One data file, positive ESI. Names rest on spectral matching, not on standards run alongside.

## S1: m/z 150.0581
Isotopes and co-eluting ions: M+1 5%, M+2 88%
LOW [≤ 10 %]: 87.0268 [C4H7S+],74.0607 [C3H8NO+],74.0244 [C2H4NO2+],105.0378 [C4H9OS+],85.0290 [C4H5O2+],76.0094,133.0739,71.0853,132.1026,101.0438,74.0688,70.0658,59.0499,84.0451 [C4H6NO+],67.9113
MID [10–40 %]: 56.0502 [C3H6N+],102.0553 [C4H8NO2+],61.0114 [C2H5S+],150.0586 [C5H12NO2S+ (precursor)]
HIGH [> 40 %]: 104.0532 [C4H10NS+],133.0318 [C5H9O2S+]
Which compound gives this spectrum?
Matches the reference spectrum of Methionine. Formula C5H11NO2S, ion [M+H]+, structure C(CC(N)C(=O)O)SC. Retention 345 s. CE 35.

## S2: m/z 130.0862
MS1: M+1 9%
LOW [≤ 10 %]: 86.0607 [C4H8NO+],84.0814 [C5H10N+],65.8916,55.9218,63.0938,73.0995
MID [10–40 %]: 114.0554 [C5H8NO2+]
HIGH [> 40 %]: 86.0970 [C5H12N+]
What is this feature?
Composition C6H12NO2+; not identified further. Retention 380 s. CE 35.

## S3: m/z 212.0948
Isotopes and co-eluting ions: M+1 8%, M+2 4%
LOW [≤ 10 %]: 90.0919 [C4H12NO+],123.0113 [C3H7O3S+],168.0689 [C5H14NO3S+],72.0815 [C4H10N+],58.0661 [C3H8N+]
HIGH [> 40 %]: 212.0950 [C7H18NO4S+ (precursor)]
What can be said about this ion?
Composition C7H18NO4S+; not identified further. Likely class: Organic sulfonic acids and derivatives. Retention 383 s. CE 35.

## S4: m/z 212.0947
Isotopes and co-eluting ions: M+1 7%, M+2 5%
LOW [≤ 10 %]: 90.0919 [C4H12NO+],123.0112 [C3H7O3S+],168.0688 [C5H14NO3S+],72.0815 [C4H10N+],58.0660 [C3H8N+]
HIGH [> 40 %]: 212.0949 [C7H18NO4S+ (precursor)]
What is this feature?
Composition C7H18NO4S+; not identified further. Retention 339 s. CE 35.

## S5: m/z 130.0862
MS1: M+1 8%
LOW [≤ 10 %]: 84.0611,84.0451,84.1039
HIGH [> 40 %]: 84.0814 [C5H10N+],130.0864 [C6H12NO2+ (precursor)]
What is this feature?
C6H12NO2+; most likely C6H11NO2 as [M+H]+. No structure assigned. Retention 373 s. CE 35.

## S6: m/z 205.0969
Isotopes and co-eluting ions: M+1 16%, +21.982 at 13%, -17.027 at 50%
LOW [≤ 10 %]: 159.0919 [C10H11N2+],118.0654 [C8H8N+],170.0601 [C11H8NO+],132.0810 [C9H10N+],146.0155,87.0450,164.7925,176.7853,86.0328
MID [10–40 %]: 149.0234,144.0809 [C10H10N+]
HIGH [> 40 %]: 188.0706 [C11H10NO2+],146.0600 [C9H8NO+]
What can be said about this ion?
Level 2: Tryptophan | C11H12N2O2 | [M+H]+ | NC(Cc1c[nH]c2ccccc12)C(=O)O The spectrum does not separate it from O=C(O)CNCc1c[nH]c2ccccc12. Retention 354 s. CE 35.

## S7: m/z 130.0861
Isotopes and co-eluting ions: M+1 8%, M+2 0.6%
LOW [≤ 10 %]: 84.0612
HIGH [> 40 %]: 84.0813 [C5H10N+],130.0863 [C6H12NO2+ (precursor)]
Which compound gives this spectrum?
C6H12NO2+; most likely C6H11NO2 as [M+H]+. No structure assigned. Retention 351 s. CE 35.
Chance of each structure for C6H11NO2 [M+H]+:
0.09 Pipecolic acid, O=C(O)C1CCCCN1
0.06 5-methylpyrrolidine-2-carboxylic acid, CC1CCC(C(=O)O)N1
0.05 4-Methyl-2-pyroolidine carboxylic acid, CC1CNC(C(=O)O)C1
0.80 none of these

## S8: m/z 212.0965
LOW [≤ 10 %]: 90.0919 [C4H12NO+],123.0112 [C3H7O3S+],168.0689 [C5H14NO3S+],72.0815 [C4H10N+],58.0660 [C3H8N+]
HIGH [> 40 %]: 212.0950 [C7H18NO4S+ (precursor)]
Identity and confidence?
Composition C7H18NO4S+; not identified further. Retention 361 s. CE 35.
Chance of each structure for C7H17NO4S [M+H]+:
0.30 C[N+](C)(CCO)CCCS(=O)(=O)[O-]
0.70 none of these

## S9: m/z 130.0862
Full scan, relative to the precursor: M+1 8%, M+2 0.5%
LOW [≤ 10 %]: 84.0611,84.1037
HIGH [> 40 %]: 84.0813 [C5H10N+],130.0863 [C6H12NO2+ (precursor)]
Which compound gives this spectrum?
Composition C6H12NO2+; not identified further. Retention 329 s. CE 35.

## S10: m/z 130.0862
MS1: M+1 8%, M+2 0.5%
LOW [≤ 10 %]: 84.0814 [C5H10N+],69.0706,86.0743
HIGH [> 40 %]: 86.0970 [C5H12N+]
What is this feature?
Composition C6H12NO2+; not identified further. Retention 329 s. CE 35.

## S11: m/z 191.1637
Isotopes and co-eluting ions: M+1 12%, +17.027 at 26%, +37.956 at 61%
LOW [≤ 10 %]: 84.0816,117.0745,101.0971,101.0606,99.0639,116.0711,73.0656,157.0994,131.0378,172.1131,77.0604
MID [10–40 %]: 128.0981,57.0707 [C4H9+]
HIGH [> 40 %]: 59.0499 [C3H7O+]
What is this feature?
Composition C10H23O3+; not identified further. Retention 358 s. CE 35.

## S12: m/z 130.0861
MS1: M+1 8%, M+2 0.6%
LOW [≤ 10 %]: 69.0705 [C5H9+],85.0846,86.0763,86.1206,86.0607
MID [10–40 %]: 84.0813 [C5H10N+]
HIGH [> 40 %]: 86.0970 [C5H12N+]
What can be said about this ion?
Composition C6H12NO2+; not identified further. Retention 351 s. CE 35.

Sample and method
Organism or sample type: Mus musculus
Acquired on: Thermo Q Exactive Orbitrap
Preparation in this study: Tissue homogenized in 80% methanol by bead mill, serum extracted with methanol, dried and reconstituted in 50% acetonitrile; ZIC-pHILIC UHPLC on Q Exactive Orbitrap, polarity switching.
Run details: treatment: 13C-glucose infusion of dam for 3 hours; material: fetal brain; health: diabetic pregnancy (hyperglycemic); genotype: Akita diabetic dam; time: embryonic day 18
Dataset: Atlas of fetal metabolism during mid-to-late gestation and diabetic pregnancy!
